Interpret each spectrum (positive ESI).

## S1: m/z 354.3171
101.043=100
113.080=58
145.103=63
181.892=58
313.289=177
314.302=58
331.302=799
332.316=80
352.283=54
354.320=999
No confident match or formula. Retention 450 s.

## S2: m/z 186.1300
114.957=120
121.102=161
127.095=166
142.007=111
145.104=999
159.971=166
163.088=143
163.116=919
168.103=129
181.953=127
No annotation. Retention 220 s.

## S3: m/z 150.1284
91.056=73 <C7H7+ loss of C3H9N>
119.086=202 <C9H11+ loss of CH5N>
131.124=55
150.127=999 <C10H16N+ (precursor)>
The ion is C10H16N+. Retention 82 s.

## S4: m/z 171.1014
81.072=85
83.086=263 <C6H11+ loss of C3H4O3>
85.069=100
97.101=484 <C7H13+ loss of C2H2O3>
97.128=79
107.086=213 <C8H11+ loss of CH2O2 + H2O>
125.096=999 <C8H13O+ loss of CH2O2>
126.099=99
153.090=174 <C9H13O2+ loss of H2O>
171.100=382 <C9H15O3+ (precursor)>
The ion is C9H15O3+. Retention 188 s.

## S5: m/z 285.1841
85.066=431 <C5H9O+>
197.134=178 <C15H17+ loss of C4H8O2>
205.163=163
225.129=388 <C16H17O+ loss of C3H8O>
226.133=178
228.121=171
267.174=999 <C19H23O+ loss of H2O>
268.176=153
269.161=157
285.185=254 <C19H25O2+ (precursor)>
The ion is C19H25O2+. Retention 329 s.

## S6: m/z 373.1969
81.070=202 <C6H9+>
109.098=153
111.117=188 <C8H15+>
123.109=188
147.110=171
149.063=182
175.074=196
186.111=163
353.199=196
373.198=999 <C20H30NaO5+ (precursor)>
The ion is C20H30NaO5+. This ion alone may not settle the call. Retention 227 s.

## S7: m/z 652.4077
89.060=17 <C4H9O2+>
133.087=97 <C6H13O3+>
177.112=61 <C8H17O4+>
265.166=15
397.251=11
635.386=170 <C28H59O15+ loss of NH3>
636.383=78 <C27H58NO15+ loss of CH4>
637.395=14
650.399=28
652.411=999 <C28H62NO15+ (precursor)>
The ion is C28H62NO15+. Class: Organooxygen compounds. Retention 181 s.

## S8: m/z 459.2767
89.060=359 <C4H9O2+>
133.087=660 <C6H13O3+>
134.094=55
177.112=527 <C8H17O4+>
221.137=124 <C10H21O5+>
265.165=73 <C12H25O6+>
309.188=49 <C14H29O7+>
371.227=71 <C16H35O9+ loss of C4H8O2>
415.255=58 <C18H39O10+ loss of C2H4O>
459.279=999 <C20H43O11+ (precursor)>
Formula C20H42O11, ion [M+H]+. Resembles decaethylene glycol (C(COCCO)OCCOCCOCCOCCOCCOCCOCCOCCO) but not peak for peak; possibly an isomer. Retention 163 s.

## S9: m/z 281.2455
97.102=685 <C7H13+>
109.101=295 <C8H13+>
111.119=503
115.080=175
143.107=206 <C8H15O2+>
163.153=277
245.227=508 <C18H29+ loss of 2 H2O>
246.232=164
263.235=999 <C18H31O+ loss of H2O>
264.240=165
The ion is C18H33O2+. Retention 442 s.

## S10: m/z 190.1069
115.041=89
118.086=265 <C5H12NO2+ loss of C3H4O2>
144.101=999 <C7H14NO2+ loss of CH2O2>
145.109=119
150.128=367
172.043=76
172.096=94 <C8H14NO3+ loss of H2O>
173.957=136
The ion is C8H16NO4+. Class: Carboxylic acids and derivatives. Retention 124 s.

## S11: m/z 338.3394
97.102=19 <C7H13+>
114.092=18 <C6H12NO+>
121.102=16 <C9H13+>
142.121=16 <C8H16NO+>
226.217=16 <C14H28NO+>
268.264=16 <C17H34NO+ loss of C5H10>
303.304=27 <C22H39+ loss of H2O + NH3>
321.316=134 <C22H41O+ loss of NH3>
322.322=19
338.342=999 <C22H44NO+ (precursor)>
Level 3: C22H43NO | [M+H]+ | FA 22:1 amide or isomer. Retention 503 s.

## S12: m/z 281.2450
97.102=310 <C7H13+>
111.117=176 <C8H15+>
133.102=123 <C10H13+>
163.149=182 <C12H19+>
175.147=164
193.154=134
225.187=155 <C14H25O2+ loss of C4H8>
245.228=255 <C18H29+ loss of 2 H2O>
263.235=999 <C18H31O+ loss of H2O>
281.245=267 <C18H33O2+ (precursor)>
The ion is C18H33O2+. Retention 368 s.

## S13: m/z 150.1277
91.056=451 <C7H7+ loss of C3H9N>
92.061=128
119.085=999 <C9H11+ loss of CH5N>
150.127=776 <C10H16N+ (precursor)>
The ion is C10H16N+. Retention 187 s.

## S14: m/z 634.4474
89.061=26 <C4H9O2+>
133.087=74 <C6H13O3+>
165.089=24 <C10H13O2+>
177.114=45
247.207=58 <C17H27O+>
248.207=26
291.231=108 <C19H31O2+>
617.426=190 <C33H61O10+ loss of NH3>
618.433=57
634.451=999 <C33H64NO10+ (precursor)>
The ion is C33H64NO10+. Retention 390 s.

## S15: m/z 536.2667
133.085=274 <C6H13O3+>
177.113=324 <C8H17O4+>
193.051=999
228.120=184
237.080=320
333.063=658
519.243=513 <C24H39O12+ loss of NH3>
524.826=135
527.310=167
536.269=363 <C24H42NO12+ (precursor)>
The ion is C24H42NO12+. Class: Benzene and substituted derivatives. Retention 209 s.

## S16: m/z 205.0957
146.061=135 <C9H8NO+ loss of C2H5NO>
159.094=44
188.071=999 <C11H10NO2+ loss of NH3>
189.074=110
205.098=249 <C11H13N2O2+ (precursor)>
[M+H]+, C11H12N2O2, NC(Cc1c[nH]c2ccccc12)C(=O)O, Tryptophan [level 2] The spectrum does not separate it from O=C(O)CNCc1c[nH]c2ccccc12. Retention 66 s.

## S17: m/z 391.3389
85.102=41 <C6H13+>
89.061=182
107.070=61 <C4H11O3+>
111.118=31 <C8H15+>
133.087=224
177.112=115
195.123=456 <C8H19O5+>
196.127=48
285.281=55 <C18H37O2+>
391.341=999 <C22H47O5+ (precursor)>
Ion C22H47O5+, likely [M+H]+ of C22H46O5; structure open. Retention 446 s.
Ranked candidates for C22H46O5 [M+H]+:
  2-[2-[2-(2-tetradecoxyethoxy)ethoxy]ethoxy]ethanol, CCCCCCCCCCCCCCOCCOCCOCCOCCO (0.48)
  none of these (0.52)

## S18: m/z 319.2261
123.118=199 <C9H15+>
147.117=146 <C11H15+>
193.122=123 <C12H17O2+>
199.148=194 <C15H19+>
255.213=539 <C19H27+ loss of CH2O2 + H2O>
263.165=145 <C16H23O3+ loss of C4H8>
273.223=709 <C19H29O+ loss of CH2O2>
274.223=219
301.215=927 <C20H29O2+ loss of H2O>
319.227=999 <C20H31O3+ (precursor)>
The ion is C20H31O3+. Retention 288 s.

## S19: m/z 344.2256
89.060=57 <C4H9O2+ (piece *CCOCCO)>
133.086=147 <C6H13O3+ (piece *CCOCCOCCO)>
177.111=50 <C8H17O4+ (piece *CCOCCOCCOCCO)>
327.201=999 <C14H31O8+ loss of NH3>
328.204=120
Best structure, with high confidence: heptaethylene glycol, OCCOCCOCCOCCOCCOCCOCCO (C14H30O8, [M+NH4]+). Class: Organooxygen compounds. Retention 135 s.
Ranked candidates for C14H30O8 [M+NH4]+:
  heptaethylene glycol, OCCOCCOCCOCCOCCOCCOCCO (0.97)
  none of these (0.03)

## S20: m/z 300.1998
89.059=61 <C4H9O2+ (piece *CCOCCO)>
133.089=138
177.112=53
283.175=999 <C12H27O7+ loss of NH3>
284.177=208
Best structure, with high confidence: Hexaethylene glycol, OCCOCCOCCOCCOCCOCCO (C12H26O7, [M+NH4]+). Class: Organooxygen compounds. Retention 130 s.
Ranked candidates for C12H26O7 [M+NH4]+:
  Hexaethylene glycol, OCCOCCOCCOCCOCCOCCO (0.95)
  none of these (0.05)

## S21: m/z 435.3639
89.060=257
113.135=38
127.151=40
133.086=382
134.090=62
177.110=148
195.121=54 <C8H19O5+>
239.148=343 <C10H23O6+>
285.279=98 <C18H37O2+>
435.367=999 <C24H51O6+ (precursor)>
Ion C24H51O6+, likely [M+H]+ of C24H50O6; structure open. Class: Organooxygen compounds. Retention 443 s.
Ranked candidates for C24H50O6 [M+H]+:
  CCCCCCCCCCCCCCOCCOCCOCCOCCOCCO (0.47)
  none of these (0.53)

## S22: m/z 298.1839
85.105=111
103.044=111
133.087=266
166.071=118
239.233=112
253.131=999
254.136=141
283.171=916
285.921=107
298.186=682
No confident match or formula. Retention 113 s.

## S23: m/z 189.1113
97.101=162 <C7H13+ loss of C2H4O4>
107.085=67 <C8H11+ loss of CH6O4>
125.097=417 <C8H13O+ loss of CH2O2 + H2O>
135.080=51 <C9H11O+ loss of 3 H2O>
153.090=62 <C9H13O2+ loss of 2 H2O>
171.101=999 <C9H15O3+ loss of H2O>
172.047=51
172.107=164
173.110=55
189.113=778 <C9H17O4+ (precursor)>
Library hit: Azelaic acid; C9H16O4; [M+H]+; O=C(O)CCCCCCCC(=O)O. In shorthand, FA 9:1;O2. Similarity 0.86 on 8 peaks. Retention 188 s.

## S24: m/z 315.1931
147.082=18
171.079=31 <C12H11O+>
187.112=443 <C13H15O+>
188.115=79
199.109=70
213.127=41 <C15H17O+>
227.144=57 <C16H19O+ loss of C4H8O2>
269.188=44 <C19H25O+ loss of CH2O2>
271.206=21 <C19H27O+ loss of CO2>
315.195=999 <C20H27O3+ (precursor)>
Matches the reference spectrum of 1,4a-dimethyl-9-oxo-7-propan-2-yl-3,4,10,10a-tetrahydro-2H-phenanthrene-1-carboxylic acid. Formula C20H26O3, ion [M+H]+, structure CC(C)c1ccc2c(c1)C(=O)CC1C(C)(C(=O)O)CCCC21C. Retention 343 s.

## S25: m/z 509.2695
314.267=170
385.295=198 <C20H42NaO5+>
386.294=48
427.302=164 <C22H44NaO6+ loss of H2O3S>
429.317=999 <C22H46NaO6+ loss of SO3>
430.324=180
Ion C22H46NaO9S+, likely [M+Na]+ of C22H46O9S; structure open. Retention 341 s.
Ranked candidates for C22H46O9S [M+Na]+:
  C12-alkyl-5-ethoxy-sulfate, CCCCCCCCCCCCOCCOCCOCCOCCOCCOS(=O)(=O)O (0.43)
  none of these (0.57)

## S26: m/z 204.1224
86.097=193 <C5H12N+>
133.101=52
158.119=999 <C8H16NO2+ loss of CH2O2>
159.129=41
170.121=61
186.114=188 <C9H16NO3+ loss of H2O>
204.125=547 <C9H18NO4+ (precursor)>
The ion is C9H18NO4+. Retention 160 s.

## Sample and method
Organism: Homo sapiens
MS platform: maXis
Preparation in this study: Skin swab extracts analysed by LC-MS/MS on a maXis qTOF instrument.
Material: skin swab extract
Study: skin swabs
Tags: skin swabs, lesions
Accession: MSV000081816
